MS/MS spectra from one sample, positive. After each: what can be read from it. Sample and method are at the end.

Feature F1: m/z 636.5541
strong (>30%): 337.273 [C21H37O3+] 339.290 [C21H39O3+] 601.519 [C39H69O4+ (H2O + NH3 lost)] 636.554 [C39H74NO5+ (precursor)]
medium (5-30%): 619.528 [C39H71O5+ (NH3 lost)]
weak (<5%): 81.072 149.132 245.225 247.247 263.237 [C18H31O+] 265.258 527.477 545.510
Interpretation: [M+NH4]+ of DG 18:1_18:2, C39H70O5 (rule-based lipid annotation). Chain lengths come from the fragments; sn-positions and double-bond positions are open. Eluted at 7.6 min.

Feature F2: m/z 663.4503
strong (>30%): 495.265 [C30H40O4P+] 551.327 [C34H48O4P+] 607.389 [C38H56O4P+ (C4H8 lost)] 663.452 [C42H64O4P+ (precursor)]
medium (5-30%): 439.202 [C26H32O4P+]
weak (<5%): 327.078 383.140 [C22H24O4P+] 661.331
Interpretation: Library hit: Tris(2,4-di-tert-butylphenyl)phosphate; C42H63O4P; [M+H]+; CC(C)(C)c1ccc(OP(=O)(Oc2ccc(C(C)(C)C)cc2C(C)(C)C)Oc2ccc(C(C)(C)C)cc2C(C)(C)C)c(C(C)(C)C)c1. Eluted at 7.6 min.

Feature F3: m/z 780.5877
strong (>30%): 389.305 [C25H41O3+] 639.570 [C43H75O3+]
medium (5-30%): 184.073 [C5H15NO4P+] 392.292 [C20H43NO4P+] 597.486 721.478
weak (<5%): 118.121 361.272 420.325 466.324 512.313 575.504
Interpretation: Ion formula C45H83NO7P+; adduct and structure open. (p = 1.00). Eluted at 7.6 min.

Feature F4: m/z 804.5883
strong (>30%): 804.596 [C47H83NO7P+ (precursor)]
medium (5-30%): 184.074 [C5H15NO4P+] 385.273 420.322 [C22H47NO4P+] 663.566
weak (<5%): 185.075 322.351 335.331 [C23H43O+] 413.267 414.270 508.282 [C27H43NO6P+] 621.491 641.581 745.479 746.598 761.551 [C45H78O7P+ (C2H5N lost)] 786.586
Interpretation: Ion formula C47H83NO7P+; adduct and structure open. (p = 0.95). Eluted at 7.8 min.

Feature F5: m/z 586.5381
strong (>30%): 313.274 [C19H37O3+] 551.502 [C35H67O4+ (H2O + NH3 lost)]
medium (5-30%): 586.541 [C35H72NO5+ (precursor)]
weak (<5%): 239.237 285.243 341.306 569.511
Interpretation: DG 16:0_16:0, C35H68O5, [M+NH4]+; diacylglycerol by its class-specific fragments. Eluted at 7.8 min.

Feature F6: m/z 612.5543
strong (>30%): 313.274 [C19H37O3+] 339.290 [C21H39O3+] 577.519 [C37H69O4+ (H2O + NH3 lost)] 612.555 [C37H74NO5+ (precursor)]
medium (5-30%): 595.529 [C37H71O5+ (NH3 lost)]
weak (<5%): 239.236 257.249 265.255
Interpretation: diacylglycerol; DG 16:0_18:1; C37H70O5; [M+NH4]+. Eluted at 7.8 min.

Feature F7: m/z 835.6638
strong (>30%): 835.662 [C47H93N2NaO6P+ (precursor)]
medium (5-30%): 652.597 776.590 [C44H84NNaO6P+ (C3H9N lost)]
weak (<5%): 184.073
Interpretation: Lipid SM 42:2;O2 (C47H93N2O6P, [M+Na]+); chains and positions are not fixed. (p = 0.95). Eluted at 7.9 min.

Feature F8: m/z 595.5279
strong (>30%): 313.274 [C19H37O3+] 339.289 [C21H39O3+] 577.518 [C37H69O4+ (H2O lost)] 595.527 [C37H71O5+ (precursor)]
medium (5-30%): 265.264
weak (<5%): 123.118 135.116 239.236 247.244 257.246 264.267 547.580 559.558
Interpretation: Best ion formula, uncertain: C37H71O5+. Eluted at 7.9 min.

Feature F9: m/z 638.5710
strong (>30%): 339.290 [C21H39O3+] 603.534 [C39H71O4+ (H2O + NH3 lost)] 638.571 [C39H76NO5+ (precursor)]
medium (5-30%): 621.544 [C39H73O5+ (NH3 lost)]
weak (<5%): 247.244 265.254 337.274 341.305 [C21H41O3+]
Interpretation: Head-group and chain ions give diacylglycerol: DG 18:1_18:1, C39H72O5, [M+NH4]+. Eluted at 8.0 min.

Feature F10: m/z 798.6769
strong (>30%): 618.617 [C41H80NO2+] 780.669 [C47H90NO7+ (H2O lost)]
medium (5-30%): 149.025 184.073 [C9H12O4+•] 264.269 [C18H34N+] 391.285 [C24H39O4+] 600.607 [C41H78NO+] 636.635
weak (<5%): 167.034 250.254 252.269 279.160 282.277 502.341 588.599 602.628 657.610 739.465 739.556 787.670
Interpretation: Likely formula C47H91NO8 ([M+H]+, ion C47H92NO8+). (p = 0.98). Eluted at 8.1 min.

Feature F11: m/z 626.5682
strong (>30%): 591.534 [C38H71O4+ (H2O + NH3 lost)] 626.572 [C38H76NO5+ (precursor)]
medium (5-30%): 221.088 295.107 313.276 [C19H37O3+] 327.291 [C20H39O3+] 339.288 [C21H39O3+] 341.301 353.303 [C22H41O3+] 371.111 579.533 [C37H71O4+ (CH5NO lost)] 609.543 [C38H73O5+ (NH3 lost)]
weak (<5%): 100.112 209.033 222.089 281.049 325.280 341.317 369.117 413.275 552.428 609.213
Interpretation: Likely formula C38H72O5 ([M+NH4]+, ion C38H76NO5+). (p = 0.96). Eluted at 8.2 min.

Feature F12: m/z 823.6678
strong (>30%): 823.665 [C46H93N2NaO6P+ (precursor)]
medium (5-30%): 640.600 764.590 [C43H84NNaO6P+ (C3H9N lost)]
weak (<5%): 821.032
Interpretation: Likely formula C46H93N2O6P ([M+Na]+, ion C46H93N2NaO6P+). (p = 0.99). Eluted at 8.3 min.

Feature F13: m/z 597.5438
strong (>30%): 579.533 [C37H71O4+ (H2O lost)]
medium (5-30%): 313.273 [C19H37O3+] 341.304 [C21H41O3+]
weak (<5%): 577.687 597.551 [C37H73O5+ (precursor)]
Interpretation: Likely formula C37H72O5 ([M+H]+, ion C37H73O5+). Class: Glycerolipids. (p = 1.00). Eluted at 8.3 min.

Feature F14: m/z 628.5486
strong (>30%): 383.317 [C23H43O4+] 411.343 467.408 [C29H55O4+] 628.546 [C37H74NO6+ (precursor)]
medium (5-30%): 313.271 355.282 439.375 523.476 593.551
weak (<5%): 95.091 183.171 257.203 309.282 341.305 342.311 355.319 382.100 495.443 [C31H59O4+] 551.503 [C35H67O4+ (C2H7NO2 lost)] 593.525 611.319 626.577
Interpretation: Level 3: TG 34:0 | C37H70O6 | [M+NH4]+. Eluted at 8.3 min.

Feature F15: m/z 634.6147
strong (>30%): 262.255 [C18H32N+] 616.601 [C41H78NO2+ (H2O lost)] 634.610 [C41H80NO3+ (precursor)]
medium (5-30%): 250.256 280.265 [C18H34NO+] 586.589 598.589 [C41H76NO+ (2 H2O lost)]
weak (<5%): 264.268 [C18H34N+] 268.268 354.370 369.346 554.476 614.615 617.425 617.442
Interpretation: Likely formula C41H79NO3 ([M+H]+, ion C41H80NO3+). (p = 0.99). Eluted at 8.3 min.

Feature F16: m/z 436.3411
strong (>30%): 149.023 [C8H5O3+] 391.283 [C24H39O4+ (C2H7N lost)] 436.342 [C26H46NO4+ (precursor)]
medium (5-30%): 88.115 167.036 279.153 310.203 [C17H28NO4+] 353.207
weak (<5%): 57.073 149.047 297.918
Interpretation: Likely formula C26H42O4 ([M+NH4]+, ion C26H46NO4+). (p = 0.92). Eluted at 8.3 min.

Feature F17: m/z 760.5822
strong (>30%): 760.585 [C42H83NO8P+ (precursor)]
medium (5-30%): 184.073 [C5H15NO4P+] 619.601 [C41H79O3+]
weak (<5%): 125.000 185.075 221.083 281.051 282.052 283.046 341.019 342.015 343.015 355.071 357.067 417.037 429.088 430.088 431.083 503.105 504.110 505.106 758.167
Interpretation: [M+H]+ of PC 34:1, C42H82NO8P (rule-based lipid annotation). Eluted at 8.4 min.

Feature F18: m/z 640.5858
strong (>30%): 339.290 [C21H39O3+] 341.305 [C21H41O3+] 605.549 [C39H73O4+ (H2O + NH3 lost)] 640.587 [C39H78NO5+ (precursor)]
medium (5-30%): 623.558 [C39H75O5+ (NH3 lost)]
weak (<5%): 265.250 313.271 367.324
Interpretation: [M+NH4]+ of DG 18:0_18:1, C39H74O5 (rule-based lipid annotation). Eluted at 8.4 min.

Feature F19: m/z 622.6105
strong (>30%): 264.269 [C18H34N+] 604.601 [C40H78NO2+ (H2O lost)]
medium (5-30%): 282.279 [C18H36NO+] 586.589 622.614 [C40H80NO3+ (precursor)]
weak (<5%): 250.253 252.269 340.356 574.594
Interpretation: Cer 18:1;O2/22:0, C40H79NO3, [M+H]+; ceramide by its class-specific fragments. Eluted at 8.5 min.

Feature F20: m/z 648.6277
strong (>30%): 264.269 [C18H34N+] 630.618 [C42H80NO2+ (H2O lost)]
medium (5-30%): 282.280 [C18H36NO+] 612.608 [C42H78NO+ (2 H2O lost)] 648.629 [C42H82NO3+ (precursor)]
weak (<5%): 252.268 262.254 [C18H32N+] 600.607
Interpretation: Fragments are those of a ceramide. Mass fits Cer 18:1;O2/24:1, C42H81NO3, as [M+H]+. Eluted at 8.5 min.

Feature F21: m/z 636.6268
strong (>30%): 264.268 [C18H34N+] 618.616 [C41H80NO2+ (H2O lost)]
medium (5-30%): 250.252 [C17H32N+] 282.278 [C18H36NO+] 600.605 [C41H78NO+ (2 H2O lost)] 636.626 [C41H82NO3+ (precursor)]
weak (<5%): 252.268 354.374 588.605
Interpretation: Cer 18:1;O2/23:0, C41H81NO3, [M+H]+; ceramide by its class-specific fragments. Eluted at 8.7 min.

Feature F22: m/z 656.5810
strong (>30%): 439.378 [C27H51O4+] 656.581 [C39H78NO6+ (precursor)]
medium (5-30%): 383.315 [C23H43O4+] 411.346 [C25H47O4+] 467.410 [C29H55O4+] 495.439 [C31H59O4+] 523.471 [C33H63O4+] 621.571
weak (<5%): 183.174 239.236 281.015 309.041 313.273 341.304 [C21H41O3+] 355.281 355.318 397.326 551.494 591.378 621.420 639.418 639.552
Interpretation: [M+NH4]+ of TG 36:0, C39H74O6 (rule-based lipid annotation). Eluted at 8.7 min.

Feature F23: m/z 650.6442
strong (>30%): 264.268 [C18H34N+] 632.633 [C42H82NO2+ (H2O lost)]
medium (5-30%): 282.279 [C18H36NO+] 614.621 [C42H80NO+ (2 H2O lost)] 650.641 [C42H84NO3+ (precursor)]
weak (<5%): 252.267 368.389 563.404 602.619
Interpretation: Fragments are those of a ceramide. Mass fits Cer 18:1;O2/24:0, C42H83NO3, as [M+H]+. Double-bond positions are not determined. Eluted at 8.9 min.

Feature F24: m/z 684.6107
strong (>30%): 467.409 [C29H55O4+] 684.611 [C41H82NO6+ (precursor)]
medium (5-30%): 383.314 [C23H43O4+] 411.346 [C25H47O4+] 439.379 [C27H51O4+] 495.440 [C31H59O4+] 523.472 [C33H63O4+]
weak (<5%): 95.085 183.175 211.208 341.019 341.302 355.078 429.086 551.509 569.413 580.544 607.554 607.574 649.620 651.181 667.598
Interpretation: triacylglycerol; TG 38:0; C41H78O6; [M+NH4]+. Eluted at 9.1 min.

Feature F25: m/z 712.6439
strong (>30%): 439.379 [C27H51O4+] 495.439 [C31H59O4+] 712.642 [C43H86NO6+ (precursor)]
medium (5-30%): 411.346 [C25H47O4+] 467.408 [C29H55O4+] 523.467 551.495
weak (<5%): 88.113 [C5H14N+] 95.090 183.174 239.240 257.228 [C19H29+] 343.219 344.229 369.349 425.331 493.865 551.521 579.531 607.560 677.645 710.396
Interpretation: Level 3: TG 40:0 | C43H82O6 | [M+NH4]+. Eluted at 9.5 min.

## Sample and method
Sample metadata: run type: pooled QC
Title: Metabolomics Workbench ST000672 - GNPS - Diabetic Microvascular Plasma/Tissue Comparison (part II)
